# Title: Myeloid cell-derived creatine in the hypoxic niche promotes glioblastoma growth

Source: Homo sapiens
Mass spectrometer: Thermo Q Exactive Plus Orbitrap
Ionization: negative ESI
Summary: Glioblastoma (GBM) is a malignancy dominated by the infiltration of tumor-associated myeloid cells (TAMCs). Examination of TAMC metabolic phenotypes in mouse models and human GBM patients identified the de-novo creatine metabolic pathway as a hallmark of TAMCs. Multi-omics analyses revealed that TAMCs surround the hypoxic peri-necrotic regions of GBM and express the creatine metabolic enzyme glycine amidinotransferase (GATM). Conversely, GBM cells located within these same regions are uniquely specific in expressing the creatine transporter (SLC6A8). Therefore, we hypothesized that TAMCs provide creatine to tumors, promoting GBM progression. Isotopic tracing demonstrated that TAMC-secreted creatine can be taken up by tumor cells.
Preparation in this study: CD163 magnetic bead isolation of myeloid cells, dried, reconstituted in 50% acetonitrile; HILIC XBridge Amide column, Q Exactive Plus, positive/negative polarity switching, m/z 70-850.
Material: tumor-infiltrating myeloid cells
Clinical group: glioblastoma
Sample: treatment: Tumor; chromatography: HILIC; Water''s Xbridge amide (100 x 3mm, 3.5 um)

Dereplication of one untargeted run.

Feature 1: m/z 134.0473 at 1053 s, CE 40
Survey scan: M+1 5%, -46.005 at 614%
80.966 (3), 107.036 (7, C4H3N4-), 116.007 (2), 134.047 (100, C5H4N5- (precursor))
Interpretation: The ion is C5H4N5-. Confidence 1.00.

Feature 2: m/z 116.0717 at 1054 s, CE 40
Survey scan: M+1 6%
59.014 (100, C2H3O2-), 72.009 (6, C2H2NO2-), 74.025 (6, C2H4NO2-)
Interpretation: The ion is C5H10NO2-. Confidence 1.00.

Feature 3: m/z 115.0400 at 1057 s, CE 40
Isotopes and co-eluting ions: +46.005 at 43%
59.014 (22, C2H3O2-), 71.014 (100, C3H3O2-), 71.050 (55, C4H7O-), 77.107 (16), 115.040 (47, C5H7O3- (precursor))
Interpretation: Likely formula C5H8O3 ([M-H]-, ion C5H7O3-). Confidence 0.96.
Possible structures for C5H8O3 [M-H]- (probability): 5-oxopentanoate, O=CCCCC(=O)O, p=15%; 4-methyloxetane-2-carboxylic acid, CC1CC(C(=O)O)O1, p=12%; 4-(1-hydroxyethyl)oxetan-2-one, CC(O)C1CC(=O)O1, p=5%; other, p=68%

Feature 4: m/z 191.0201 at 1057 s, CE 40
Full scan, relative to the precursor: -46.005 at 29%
54.021 (4), 57.034 (10, C3H5O-), 59.014 (79, C2H3O2-), 77.035 (4), 85.030 (36, C4H5O2-), 87.009 (44, C3H3O3-), 111.009 (100, C5H3O3-), 129.019 (6, C5H5O4-), 140.000 (5), 191.021 (6, C6H7O7- (precursor))
Interpretation: Level 3: C6H8O7 | [M-H]- | Citric acid or isomer | O=C(O)C(O)(CC(=O)O)CC(=O)O. (Organic acids and derivatives > Carboxylic acids and derivatives)

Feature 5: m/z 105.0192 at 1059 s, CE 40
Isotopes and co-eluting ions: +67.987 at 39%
52.991 (17), 59.014 (100, C2H3O2-), 63.953 (19), 105.019 (52, C3H5O4- (precursor))
Interpretation: The ion is C3H5O4-. Confidence 1.00.

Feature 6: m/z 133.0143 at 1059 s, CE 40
57.037 (6), 59.014 (31, C2H3O2-), 71.014 (31, C3H3O2-), 72.993 (7, C2HO3-), 87.045 (10), 90.972 (7), 96.969 (22), 115.004 (100, C4H3O4-), 118.019 (7), 133.014 (35, C4H5O5- (precursor))
Interpretation: The ion is C4H5O5-. Confidence 1.00.

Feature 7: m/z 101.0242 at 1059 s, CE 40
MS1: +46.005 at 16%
57.034 (29, C3H5O-), 59.014 (100, C2H3O2-), 73.029 (16, C3H5O2-), 81.035 (10), 81.914 (12)
Interpretation: The ion is C4H5O3-. Confidence 1.00.

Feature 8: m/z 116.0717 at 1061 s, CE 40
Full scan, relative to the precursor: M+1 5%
59.014 (1, C2H3O2-), 71.014 (1, C3H3O2-), 73.030 (2, C3H5O2-), 74.025 (5, C2H4NO2-), 98.024 (2), 116.072 (100, C5H10NO2- (precursor))
Interpretation: The ion is C5H10NO2-. Confidence 1.00.

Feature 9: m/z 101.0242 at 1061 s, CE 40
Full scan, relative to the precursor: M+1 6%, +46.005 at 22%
56.996 (26), 57.034 (48, C3H5O-), 59.014 (58, C2H3O2-), 60.017 (15), 73.030 (73, C3H5O2-), 101.024 (100, C4H5O3- (precursor))
Interpretation: The ion is C4H5O3-. Confidence 1.00.

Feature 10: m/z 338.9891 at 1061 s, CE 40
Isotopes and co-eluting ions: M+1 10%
59.014 (4), 78.959 (38, O3P-), 96.969 (100, H2O4P-), 138.981 (3), 158.926 (6), 168.885 (3), 176.936 (6), 187.046 (3), 241.012 (14, C6H10O8P-)
Interpretation: Likely formula C6H14O12P2 ([M-H]-, ion C6H13O12P2-). Likely class: Organooxygen compounds. Confidence 0.99.
Possible structures for C6H14O12P2 [M-H]- (probability): Fosfructose, O=P(O)(O)OCC1OC(O)(COP(=O)(O)O)C(O)C1O, p=30%; 1,6-di-O-phosphono-fructose, O=C(COP(=O)(O)O)C(O)C(O)C(O)COP(=O)(O)O, p=14%; Fructose 2,6-bisphosphate, O=P(O)(O)OCC1OC(CO)(OP(=O)(O)O)C(O)C1O, p=13%; other, p=43%

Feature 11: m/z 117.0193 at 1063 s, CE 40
59.014 (23, C2H3O2-), 71.050 (5), 73.030 (100, C3H5O2-), 75.009 (5, C2H3O3-), 99.009 (11, C4H3O3-), 110.999 (3), 117.019 (37, C4H5O4- (precursor))
Interpretation: The ion is C4H5O4-. Confidence 1.00.

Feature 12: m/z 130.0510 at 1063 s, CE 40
58.030 (24, C2H4NO-), 68.039 (21), 71.988 (21), 86.061 (25, C4H8NO-), 88.041 (100, C3H6NO2-), 122.977 (23), 130.051 (63, C5H8NO3- (precursor))
Interpretation: Likely formula C5H9NO3 ([M-H]-, ion C5H8NO3-). Likely class: Carboxylic acids and derivatives. Confidence 0.95.
Possible structures for C5H9NO3 [M-H]- (probability): N-acetylalanine, CC(=O)NC(C)C(=O)O, p=24%; N-Acetyl-beta-alanine, CC(=O)NCCC(=O)O, p=17%; other, p=59%

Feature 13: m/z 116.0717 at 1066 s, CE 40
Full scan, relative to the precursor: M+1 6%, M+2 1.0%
59.014 (100, C2H3O2-), 72.009 (6, C2H2NO2-), 74.025 (6, C2H4NO2-)
Interpretation: The ion is C5H10NO2-. Confidence 1.00.

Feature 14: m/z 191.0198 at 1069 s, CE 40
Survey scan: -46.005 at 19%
57.020 (4), 57.034 (7, C3H5O-), 59.014 (84, C2H3O2-), 85.030 (29, C4H5O2-), 87.009 (50, C3H3O3-), 111.009 (100, C5H3O3-), 113.110 (5), 129.019 (7, C5H5O4-), 191.019 (7, C6H7O7- (precursor))
Interpretation: Level 3: C6H8O7 | [M-H]- | Citric acid or isomer | O=C(O)CC(O)(CC(=O)O)C(=O)O

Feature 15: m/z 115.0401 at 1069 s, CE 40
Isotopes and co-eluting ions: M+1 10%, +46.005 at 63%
59.014 (53, C2H3O2-), 71.014 (100, C3H3O2-), 71.050 (64, C4H7O-), 115.040 (48, C5H7O3- (precursor))
Interpretation: Likely formula C5H8O3 ([M-H]-, ion C5H7O3-). Confidence 0.96.
Possible structures for C5H8O3 [M-H]- (probability): 5-oxopentanoate, O=CCCCC(=O)O, p=22%; other, p=78%

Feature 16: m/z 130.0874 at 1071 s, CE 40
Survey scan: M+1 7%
54.939 (1), 70.041 (1), 85.066 (1, C5H9O-), 88.041 (3, C3H6NO2-), 130.087 (100, C6H12NO2- (precursor))
Interpretation: The ion is C6H12NO2-. Confidence 0.98.

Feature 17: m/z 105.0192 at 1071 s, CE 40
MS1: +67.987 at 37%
59.014 (100, C2H3O2-), 70.004 (23), 75.008 (28, C2H3O3-), 105.020 (53, C3H5O4- (precursor))
Interpretation: The ion is C3H5O4-. Confidence 1.00.

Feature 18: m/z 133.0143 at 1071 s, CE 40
59.014 (22, C2H3O2-), 71.014 (43, C3H3O2-), 72.993 (7, C2HO3-), 80.966 (8), 96.969 (20), 115.004 (100, C4H3O4-), 122.836 (7), 133.014 (42, C4H5O5- (precursor))
Interpretation: The ion is C4H5O5-. Confidence 1.00.

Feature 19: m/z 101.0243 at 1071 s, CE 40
57.034 (21, C3H5O-), 59.014 (100, C2H3O2-), 73.030 (30, C3H5O2-), 81.067 (11)
Interpretation: The ion is C4H5O3-. Confidence 1.00.

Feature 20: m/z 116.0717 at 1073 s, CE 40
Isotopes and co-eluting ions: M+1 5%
59.014 (2, C2H3O2-), 72.046 (2, C3H6NO-), 73.030 (3, C3H5O2-), 74.025 (4, C2H4NO2-), 89.014 (2), 91.954 (1), 98.024 (2), 116.072 (100, C5H10NO2- (precursor))
Interpretation: The ion is C5H10NO2-. Likely class: Carboxylic acids and derivatives. Confidence 1.00.

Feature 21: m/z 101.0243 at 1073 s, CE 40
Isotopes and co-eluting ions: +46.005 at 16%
57.034 (50, C3H5O-), 59.014 (49, C2H3O2-), 73.030 (55, C3H5O2-), 101.024 (100, C4H5O3- (precursor))
Interpretation: The ion is C4H5O3-. Confidence 1.00.

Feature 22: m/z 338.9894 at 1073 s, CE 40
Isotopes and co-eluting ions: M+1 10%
78.959 (42, O3P-), 90.116 (3), 92.928 (3), 96.969 (100, H2O4P-), 138.980 (9, C2H4O5P-), 158.925 (11), 175.832 (4), 176.936 (5), 200.768 (3), 241.012 (19, C6H10O8P-), 326.782 (4)
Interpretation: Likely formula C6H14O12P2 ([M-H]-, ion C6H13O12P2-). Likely class: Organooxygen compounds. Confidence 0.99.
Possible structures for C6H14O12P2 [M-H]- (probability): Fosfructose, O=P(O)(O)OCC1OC(O)(COP(=O)(O)O)C(O)C1O, p=30%; 1,6-di-O-phosphono-fructose, O=C(COP(=O)(O)O)C(O)C(O)C(O)COP(=O)(O)O, p=14%; Fructose 2,6-bisphosphate, O=P(O)(O)OCC1OC(CO)(OP(=O)(O)O)C(O)C1O, p=13%; other, p=43%

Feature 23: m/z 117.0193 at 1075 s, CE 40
59.014 (21, C2H3O2-), 69.932 (3), 71.050 (5), 73.030 (100, C3H5O2-), 75.009 (8, C2H3O3-), 99.009 (12, C4H3O3-), 117.020 (40, C4H5O4- (precursor))
Interpretation: The ion is C4H5O4-. Confidence 1.00.

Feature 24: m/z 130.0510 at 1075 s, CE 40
58.030 (22, C2H4NO-), 79.975 (19), 84.082 (19), 86.061 (17, C4H8NO-), 88.041 (100, C3H6NO2-), 98.027 (17), 121.039 (20), 130.051 (44, C5H8NO3- (precursor))
Interpretation: Likely formula C5H9NO3 ([M-H]-, ion C5H8NO3-). Likely class: Carboxylic acids and derivatives. Confidence 0.95.
Possible structures for C5H9NO3 [M-H]- (probability): N-acetylalanine, CC(=O)NC(C)C(=O)O, p=24%; N-Acetyl-beta-alanine, CC(=O)NCCC(=O)O, p=17%; other, p=59%

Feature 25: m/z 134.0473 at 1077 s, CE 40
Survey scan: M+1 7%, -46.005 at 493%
65.883 (1), 80.965 (6), 107.036 (9, C4H3N4-), 134.047 (100, C5H4N5- (precursor))
Interpretation: The ion is C5H4N5-. Confidence 1.00.

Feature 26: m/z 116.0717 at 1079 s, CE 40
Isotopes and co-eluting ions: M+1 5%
59.014 (100, C2H3O2-), 72.009 (5, C2H2NO2-), 74.025 (4, C2H4NO2-)
Interpretation: The ion is C5H10NO2-. Confidence 0.99.

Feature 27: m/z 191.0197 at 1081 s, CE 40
59.014 (72, C2H3O2- acetate or sugar cross-ring ion), 85.030 (27, C4H5O2-), 87.009 (49, C3H3O3-), 111.009 (100, C5H3O3-)
Interpretation: Citric acid, O=C(O)CC(O)(CC(=O)O)C(=O)O; C6H8O7, [M-H]-. No standard was run. Likely class: Carboxylic acids and derivatives. Confidence 0.92.
Possible structures for C6H8O7 [M-H]- (probability): Citric acid, O=C(O)CC(O)(CC(=O)O)C(=O)O, p=92%; other, p=8%

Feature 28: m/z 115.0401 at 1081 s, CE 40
59.014 (33, C2H3O2-), 71.014 (100, C3H3O2-), 71.050 (71, C4H7O-), 115.040 (70, C5H7O3- (precursor))
Interpretation: Likely formula C5H8O3 ([M-H]-, ion C5H7O3-). Confidence 0.95.
Possible structures for C5H8O3 [M-H]- (probability): 5-oxopentanoate, O=CCCCC(=O)O, p=22%; other, p=78%

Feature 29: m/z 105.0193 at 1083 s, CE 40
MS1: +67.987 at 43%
59.014 (100, C2H3O2-), 59.042 (26), 105.019 (93, C3H5O4- (precursor))
Interpretation: The ion is C3H5O4-. Confidence 1.00.
